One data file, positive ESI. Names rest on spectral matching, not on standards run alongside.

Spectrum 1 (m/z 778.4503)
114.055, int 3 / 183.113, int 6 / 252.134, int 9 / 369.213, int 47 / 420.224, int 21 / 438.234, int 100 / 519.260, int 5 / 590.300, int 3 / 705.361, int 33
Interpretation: Not annotated. Eluted at 9.4 min.

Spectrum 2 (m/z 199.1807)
74.097, int 100 "C4H12N+" / 83.086, int 5 "C6H11+" / 100.076, int 37 "C5H10NO+" / 199.181, int 66 "C11H23N2O+ precursor"
Interpretation: Ion C11H23N2O+, likely [M+H]+ of C11H22N2O; structure open. Likely class: Organic carbonic acids and derivatives. Eluted at 10.0 min.
Ranked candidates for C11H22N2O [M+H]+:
3-cyclohexyl-1,1-diethylurea, CCN(CC)C(=O)NC1CCCCC1: 0.20
something else: 0.80

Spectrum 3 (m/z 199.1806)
74.097, int 100 "C4H12N+" / 83.086, int 3 / 100.076, int 32 "C5H10NO+" / 128.950, int 5 / 158.962, int 3 / 199.181, int 65 "C11H23N2O+ precursor"
Interpretation: Ion C11H23N2O+, likely [M+H]+ of C11H22N2O; structure open. Likely class: Organic carbonic acids and derivatives. Eluted at 9.6 min.
Ranked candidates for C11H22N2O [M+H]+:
3-cyclohexyl-1,1-diethylurea, CCN(CC)C(=O)NC1CCCCC1: 0.20
something else: 0.80

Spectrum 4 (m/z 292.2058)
93.070, int 12 "C7H9+" / 141.070, int 100 "C11H9+" / 292.205, int 40 "C21H26N+ precursor"
Interpretation: The ion is C21H26N+. Likely class: Naphthalenes. Eluted at 9.4 min.

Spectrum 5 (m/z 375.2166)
67.055, int 5 "C5H7+" / 83.049, int 7 "C5H7O+" / 95.050, int 69 "C6H7O+" / 175.148, int 10 "C13H19+" / 191.143, int 27 "C13H19O+" / 193.159, int 6 "C13H21O+" / 201.127, int 100 "C14H17O+" / 219.138, int 7 "C14H19O2+" / 241.195, int 7 "C18H25+" / 269.191, int 10 "C19H25O+" / 297.184, int 9 "C20H25O2+" / 315.196, int 16 "C20H27O3+" / 333.205, int 5 "C20H29O4+" / 375.216, int 71 "C22H31O5+ precursor"
Interpretation: The ion is C22H31O5+. Likely class: Prenol lipids. Eluted at 9.3 min.

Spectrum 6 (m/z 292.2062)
93.070, int 13 "C7H9+" / 141.070, int 100 "C11H9+" / 170.096, int 4 / 219.758, int 8 / 292.206, int 40 "C21H26N+ precursor"
Interpretation: The ion is C21H26N+. Likely class: Naphthalenes. Eluted at 8.8 min.

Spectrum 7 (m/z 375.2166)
83.050, int 5 "C5H7O+" / 95.050, int 47 "C6H7O+" / 174.892, int 5 / 175.148, int 5 "C13H19+" / 191.143, int 14 "C13H19O+" / 193.159, int 5 "C13H21O+" / 201.127, int 60 "C14H17O+" / 269.192, int 6 / 297.186, int 7 "C20H25O2+" / 315.196, int 8 "C20H27O3+" / 375.214, int 100 "C22H31O5+ precursor"
Interpretation: Level 2: Forskolin | C22H34O7 | [M+H-2H2O]+ | C=CC1(C)CC(=O)C2(O)C(C)(O1)C(OC(C)=O)C(O)C1C(C)(C)CCC(O)C12C. (Prenol lipids). Eluted at 9.5 min.

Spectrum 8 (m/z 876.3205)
105.034, int 9 "C7H5O+" / 281.153, int 4 / 308.089, int 100 "C16H15NNaO4+" / 309.148, int 5 "C20H21O3+" / 327.158, int 7 / 409.163, int 3 "C22H26NaO6+" / 469.182, int 3 / 509.217, int 3 "C29H33O8+" / 513.190, int 6 / 531.199, int 73 "C29H32NaO8+" / 547.230, int 7 "C30H36NaO8+" / 591.220, int 51 "C31H36NaO10+"
Interpretation: C47H51NO14, [M+Na]+: Paclitaxel or an isomer (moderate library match). CC(=O)OC1C(=O)C2(C)C(O)CC3OCC3(OC(C)=O)C2C(OC(=O)c2ccccc2)C2(O)CC(OC(=O)C(O)C(N=C(O)c3ccccc3)c3ccccc3)C(C)=C1C2(C)C Alternative with the same formula: Taxol (CC(=O)OC1=C2C(C)C(OC(=O)C(O)C(NC(=O)c3ccccc3)c3ccccc3)CC(O)(C(OC(=O)c3ccccc3)C3C4(OC(C)=O)COC4CC(O)C3(C)C1=O)C2(C)C). Class: Lipids and lipid-like molecules / Prenol lipids. Eluted at 9.7 min.

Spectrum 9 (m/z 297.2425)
81.070, int 14 "C6H9+" / 83.086, int 17 "C6H11+" / 95.086, int 23 "C7H11+" / 109.102, int 20 "C8H13+" / 121.102, int 22 "C9H13+" / 135.117, int 22 "C10H15+" / 155.107, int 65 "C9H15O2+" / 155.143, int 15 "C10H19O+" / 183.175, int 17 "C12H23O+" / 233.227, int 40 "C17H29+" / 251.237, int 100 "C17H31O+" / 261.222, int 16 "C18H29O+" / 279.233, int 22 "C18H31O2+" / 297.241, int 85 "C18H33O3+ precursor"
Interpretation: The ion is C18H33O3+. Eluted at 10.4 min.

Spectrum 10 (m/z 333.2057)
95.050, int 53 "C6H7O+" / 111.044, int 25 "C6H7O2+" / 113.096, int 18 "C7H13O+" / 175.148, int 12 "C13H19+" / 177.127, int 47 "C12H17O+" / 191.143, int 20 "C13H19O+" / 203.143, int 52 "C14H19O+" / 219.138, int 34 "C14H19O2+" / 231.138, int 13 "C15H19O2+" / 269.190, int 15 "C19H25O+" / 287.200, int 22 "C19H27O2+" / 297.185, int 26 "C20H25O2+" / 315.195, int 100 "C20H27O3+" / 333.206, int 90 "C20H29O4+ precursor"
Interpretation: The ion is C20H29O4+. Eluted at 9.2 min.

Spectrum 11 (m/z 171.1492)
72.045, int 40 "C3H6NO+" / 83.086, int 6 "C6H11+" / 89.071, int 68 "C3H9N2O+" / 100.112, int 4 "C6H14N+" / 171.149, int 100 "C9H19N2O+ precursor"
Interpretation: Ion C9H19N2O+, likely [M+H]+ of C9H18N2O; structure open. Eluted at 10.2 min.
Ranked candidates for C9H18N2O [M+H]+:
3-Cyclohexyl-1,1-dimethylurea, CN(C)C(=O)NC1CCCCC1: 0.15
something else: 0.85

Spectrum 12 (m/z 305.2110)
69.034, int 9 "C4H5O+" / 95.050, int 22 "C6H7O+" / 107.086, int 10 "C8H11+" / 109.102, int 100 "C8H13+" / 113.060, int 10 "C6H9O2+" / 119.086, int 11 "C9H11+" / 121.101, int 21 "C9H13+" / 123.117, int 43 "C9H15+" / 135.081, int 18 "C9H11O+" / 137.060, int 13 "C8H9O2+" / 151.112, int 28 "C10H15O+" / 163.075, int 13 "C10H11O2+" / 193.159, int 17 "C13H21O+" / 305.210, int 79 "C19H29O3+ precursor"
Interpretation: The ion is C19H29O3+. Eluted at 10.4 min.

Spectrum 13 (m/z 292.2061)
93.071, int 11 "C7H9+" / 96.989, int 3 / 105.069, int 4 / 121.102, int 5 "C9H13+" / 141.070, int 100 "C11H9+" / 292.202, int 39
Interpretation: The ion is C21H26N+. Likely class: Naphthalenes. Eluted at 9.9 min.

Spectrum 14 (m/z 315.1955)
83.050, int 21 "C5H7O+" / 95.050, int 21 "C6H7O+" / 175.149, int 12 "C13H19+" / 187.113, int 8 / 191.143, int 10 "C13H19O+" / 203.142, int 10 / 219.138, int 10 "C14H19O2+" / 223.994, int 9 / 231.138, int 8 "C15H19O2+" / 255.173, int 9 / 269.190, int 15 "C19H25O+" / 287.200, int 10 "C19H27O2+" / 297.184, int 21 / 315.197, int 100 "C20H27O3+ precursor"
Interpretation: The ion is C20H27O3+. Eluted at 9.3 min.
Ranked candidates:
C=CC1(C)CC(=O)C2(O)C(C)(O1)C(O)C=C1C(C)(C)CCC(O)C12C as [M+H-2H2O]+: 0.25
Marrubiin, CC1CC2OC(=O)C3(C)CCCC(C)(C23)C1(O)CCc1ccoc1 as [M+H-H2O]+: 0.08
something else: 0.67

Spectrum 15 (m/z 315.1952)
83.050, int 37 "C5H7O+" / 95.050, int 18 "C6H7O+" / 113.096, int 6 "C7H13O+" / 119.086, int 7 "C9H11+" / 175.148, int 11 "C13H19+" / 191.143, int 10 "C13H19O+" / 203.143, int 16 "C14H19O+" / 219.138, int 10 "C14H19O2+" / 231.138, int 12 "C15H19O2+" / 245.117, int 7 "C15H17O3+" / 269.190, int 14 "C19H25O+" / 287.200, int 8 "C19H27O2+" / 297.185, int 24 "C20H25O2+" / 315.195, int 100 "C20H27O3+ precursor"
Interpretation: The ion is C20H27O3+. Possibly an in-source product of scan 10. Eluted at 9.2 min.

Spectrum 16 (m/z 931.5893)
130.086, int 60 "C6H12NO2+" / 175.112, int 47 "C12H15O+" / 273.186, int 56 "C18H25O2+" / 305.212, int 47 "C19H29O3+" / 323.223, int 52 "C19H31O4+" / 351.253, int 44 "C21H35O4+" / 452.301, int 42 "C25H42NO6+" / 492.274, int 64 "C30H38NO5+" / 510.285, int 39 "C30H40NO6+" / 524.300, int 64 "C31H42NO6+" / 814.488, int 90 "C49H68NO9+" / 832.500, int 44 "C49H70NO10+" / 846.513, int 56 / 864.525, int 100 "C50H74NO11+"
Interpretation: Ion C51H83N2O13+, likely [M+NH4]+ of C51H79NO13; structure open. Eluted at 10.4 min.
Ranked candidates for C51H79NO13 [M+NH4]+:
Rapamycin, COC1CC2CCC(C)C(O)(O2)C(=O)C(=O)N2CCCCC2C(=O)OC(C(C)CC2CCC(O)C(OC)C2)CC(=O)C(C)C=C(C)C(O)C(OC)C(=O)C(C)CC(C)C=CC=CC=C1C: 0.14
COCC(=O)C(C)CC(C)C=CC=CC=C(C)C(CC1CCC(C)C(O)(C(=O)C(=O)N2CCCCC2C(=O)OC(CC(=O)C(C)=CC(C)C=O)C(C)CC2CCC(O)C(OC)C2)O1)OC: 0.05
COC(CC1CCC(C)C(O)(C(=O)C(=O)N2CCCCC2C(=O)O)O1)C(C)=CC=CC=CC(C)CC(C)C(=O)C(OC)C(O)C(C)=CC(C)C(=O)C=CC(C)CC1CCC(OC)C(O)C1: 0.03
COC(CC1CCC(C)C(O)(C2(O)OC(=O)C3CCCCN3C2=O)O1)C(C)=CC=CC=CC(C)CC(C)C(=O)C(OC)C(O)C(C)=CC(C)C(=O)C=CC(C)CC1CCC(O)C(OC)C1: 0.03
something else: 0.75

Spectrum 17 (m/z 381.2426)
69.071, int 32 "C5H9+" / 83.050, int 21 "C5H7O+" / 95.086, int 5 "C7H11+" / 109.065, int 11 "C7H9O+" / 111.081, int 14 "C7H11O+" / 147.117, int 5 "C11H15+" / 151.112, int 27 "C10H15O+" / 187.148, int 7 "C14H19+" / 197.133, int 6 "C15H17+" / 199.149, int 17 "C15H19+" / 239.180, int 8 "C18H23+" / 257.190, int 7 "C18H25O+" / 363.229, int 10 / 381.243, int 100 "C25H33O3+ precursor"
Interpretation: The ion is C25H33O3+. Eluted at 9.7 min.

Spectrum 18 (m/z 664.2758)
95.086, int 12 "C7H11+" / 107.086, int 24 "C8H11+" / 109.065, int 13 "C7H9O+" / 111.081, int 24 "C7H11O+" / 123.081, int 29 "C8H11O+" / 135.080, int 16 "C9H11O+" / 137.096, int 16 "C9H13O+" / 151.075, int 100 "C9H11O2+" / 153.091, int 20 "C9H13O2+" / 163.111, int 20 "C11H15O+" / 179.107, int 43 "C11H15O2+" / 191.107, int 15 "C12H15O2+" / 272.055, int 25 "C14H10NO5+" / 394.128, int 29 "C22H20NO6+"
Interpretation: The ion is C36H42NO11+. Eluted at 9.8 min.

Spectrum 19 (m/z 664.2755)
95.086, int 19 "C7H11+" / 107.086, int 26 "C8H11+" / 109.065, int 15 "C7H9O+" / 111.081, int 21 "C7H11O+" / 123.080, int 28 "C8H11O+" / 135.080, int 16 "C9H11O+" / 137.096, int 14 "C9H13O+" / 151.076, int 100 "C9H11O2+" / 153.091, int 18 "C9H13O2+" / 163.112, int 13 "C11H15O+" / 179.107, int 46 "C11H15O2+" / 191.107, int 20 "C12H15O2+" / 272.056, int 20 "C14H10NO5+" / 394.129, int 36 "C22H20NO6+"
Interpretation: The ion is C36H42NO11+. Eluted at 10.0 min.

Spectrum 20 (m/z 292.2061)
93.070, int 13 "C7H9+" / 121.101, int 3 / 141.070, int 100 "C11H9+" / 170.096, int 5 "C12H12N+" / 281.106, int 3 / 292.206, int 37 "C21H26N+ precursor"
Interpretation: The ion is C21H26N+. Likely class: Naphthalenes. Eluted at 9.0 min.

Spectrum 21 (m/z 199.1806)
74.097, int 100 "C4H12N+" / 83.086, int 3 / 100.076, int 34 "C5H10NO+" / 128.951, int 4 / 158.961, int 4 / 199.180, int 61 "C11H23N2O+ precursor"
Interpretation: Ion C11H23N2O+, likely [M+H]+ of C11H22N2O; structure open. Likely class: Organic carbonic acids and derivatives. Eluted at 9.9 min.
Ranked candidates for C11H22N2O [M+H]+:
3-cyclohexyl-1,1-diethylurea, CCN(CC)C(=O)NC1CCCCC1: 0.20
something else: 0.80

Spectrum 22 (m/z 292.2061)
93.070, int 10 "C7H9+" / 141.070, int 100 "C11H9+" / 150.128, int 3 / 170.097, int 6 "C12H12N+" / 219.765, int 10 / 234.190, int 3 / 292.206, int 48 "C21H26N+ precursor"
Interpretation: The ion is C21H26N+. Likely class: Naphthalenes. Eluted at 9.1 min.

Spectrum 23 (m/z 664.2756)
95.086, int 13 "C7H11+" / 107.086, int 29 "C8H11+" / 109.065, int 18 "C7H9O+" / 111.081, int 20 "C7H11O+" / 123.081, int 23 "C8H11O+" / 135.080, int 19 "C9H11O+" / 137.096, int 16 "C9H13O+" / 151.075, int 100 "C9H11O2+" / 153.091, int 19 "C9H13O2+" / 163.112, int 23 "C11H15O+" / 179.107, int 42 "C11H15O2+" / 191.107, int 15 "C12H15O2+" / 272.056, int 26 "C14H10NO5+" / 394.129, int 32 "C22H20NO6+"
Interpretation: The ion is C36H42NO11+. Eluted at 9.8 min.

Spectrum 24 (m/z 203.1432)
69.070, int 14 "C5H9+" / 95.050, int 15 "C6H7O+" / 95.086, int 6 "C7H11+" / 97.065, int 8 "C6H9O+" / 107.086, int 8 "C8H11+" / 119.086, int 12 "C9H11+" / 143.086, int 8 "C11H11+" / 145.101, int 12 "C11H13+" / 157.101, int 20 "C12H13+" / 159.117, int 16 "C12H15+" / 161.096, int 7 "C11H13O+" / 175.148, int 9 "C13H19+" / 185.132, int 22 "C14H17+" / 203.143, int 100 "C14H19O+ precursor"
Interpretation: The ion is C14H19O+. Eluted at 9.7 min.

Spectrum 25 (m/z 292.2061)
93.070, int 14 "C7H9+" / 141.070, int 100 "C11H9+" / 170.096, int 5 "C12H12N+" / 219.766, int 9 / 292.206, int 42 "C21H26N+ precursor"
Interpretation: The ion is C21H26N+. Likely class: Naphthalenes. Eluted at 8.9 min.

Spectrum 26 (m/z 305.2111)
89.060, int 18 / 93.070, int 12 "C7H9+" / 95.049, int 25 "C6H7O+" / 107.086, int 11 "C8H11+" / 109.102, int 100 "C8H13+" / 113.060, int 10 "C6H9O2+" / 121.102, int 24 "C9H13+" / 123.117, int 41 "C9H15+" / 135.081, int 16 "C9H11O+" / 137.060, int 12 "C8H9O2+" / 151.112, int 24 "C10H15O+" / 163.075, int 14 "C10H11O2+" / 193.159, int 16 "C13H21O+" / 305.210, int 73 "C19H29O3+ precursor"
Interpretation: The ion is C19H29O3+. Eluted at 10.3 min.

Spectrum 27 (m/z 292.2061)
93.070, int 11 "C7H9+" / 141.070, int 100 "C11H9+" / 170.096, int 6 "C12H12N+" / 219.900, int 6 / 292.206, int 38 "C21H26N+ precursor"
Interpretation: The ion is C21H26N+. Likely class: Naphthalenes. Eluted at 8.7 min.

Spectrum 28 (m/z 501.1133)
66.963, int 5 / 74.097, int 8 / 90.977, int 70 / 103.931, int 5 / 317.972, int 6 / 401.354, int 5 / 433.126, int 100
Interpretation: Not annotated. Eluted at 9.2 min.

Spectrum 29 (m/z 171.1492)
72.045, int 34 "C3H6NO+" / 83.086, int 8 "C6H11+" / 89.071, int 68 "C3H9N2O+" / 100.112, int 3 "C6H14N+" / 171.149, int 100 "C9H19N2O+ precursor"
Interpretation: Ion C9H19N2O+, likely [M+H]+ of C9H18N2O; structure open. Eluted at 10.0 min.
Ranked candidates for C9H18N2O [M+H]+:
3-Cyclohexyl-1,1-dimethylurea, CN(C)C(=O)NC1CCCCC1: 0.15
something else: 0.85

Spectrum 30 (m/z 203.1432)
69.070, int 5 "C5H9+" / 95.050, int 5 "C6H7O+" / 95.086, int 5 "C7H11+" / 119.086, int 6 "C9H11+" / 133.102, int 4 "C10H13+" / 143.086, int 4 "C11H11+" / 145.102, int 4 "C11H13+" / 147.117, int 4 "C11H15+" / 157.101, int 8 "C12H13+" / 159.117, int 11 "C12H15+" / 161.096, int 6 "C11H13O+" / 175.148, int 5 "C13H19+" / 185.133, int 13 "C14H17+" / 203.143, int 100 "C14H19O+ precursor"
Interpretation: The ion is C14H19O+. Eluted at 9.9 min.

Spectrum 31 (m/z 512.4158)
89.060, int 62 "C4H9O2+" / 133.086, int 97 "C6H13O3+" / 177.112, int 42 "C8H17O4+" / 217.228, int 5 / 221.138, int 7 "C10H21O5+" / 239.149, int 9 "C10H23O6+" / 283.175, int 8 "C12H27O7+" / 327.201, int 100 "C14H31O8+"
Interpretation: Ion C26H58NO8+, likely [M+NH4]+ of C26H54O8; structure open. Likely class: Organooxygen compounds. Eluted at 10.4 min.
Ranked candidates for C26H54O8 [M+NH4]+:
Dodecylheptaglycol, CCCCCCCCCCCCOCCOCCOCCOCCOCCOCCOCCO: 0.38
CCCCCCCCCCC(C)OCCOCCOCCOCCOCCOCCOCCO (in silico): 0.04
CCCCCCCC(CCCC)OCCOCCOCCOCCOCCOCCOCCO: 0.04
something else: 0.54

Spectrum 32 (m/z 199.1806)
74.097, int 100 "C4H12N+" / 100.076, int 36 "C5H10NO+" / 117.102, int 5 "C5H13N2O+" / 128.951, int 14 / 146.961, int 8 / 158.962, int 8 / 199.181, int 74 "C11H23N2O+ precursor"
Interpretation: Ion C11H23N2O+, likely [M+H]+ of C11H22N2O; structure open. Likely class: Organic carbonic acids and derivatives. Eluted at 9.5 min.

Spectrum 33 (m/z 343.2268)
169.101, int 7 "C13H13+" / 177.128, int 5 "C12H17O+" / 218.252, int 9 / 218.278, int 6 / 220.099, int 9 / 225.164, int 50 "C17H21+" / 253.159, int 9 "C18H21O+" / 271.170, int 6 "C18H23O2+" / 279.210, int 11 "C21H27+" / 297.221, int 100 "C21H29O+" / 299.018, int 7 / 307.206, int 5 "C22H27O+" / 325.216, int 24 "C22H29O2+" / 343.226, int 40 "C22H31O3+ precursor"
Interpretation: The ion is C22H31O3+. Eluted at 9.6 min.

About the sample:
Mass spectrometer: Q Exactive HF
Preparation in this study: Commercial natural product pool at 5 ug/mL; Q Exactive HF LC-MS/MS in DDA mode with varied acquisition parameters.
Method: DDA, NCE 20
Dose: 5 ug/mL
Material: commercial natural products pool
Project: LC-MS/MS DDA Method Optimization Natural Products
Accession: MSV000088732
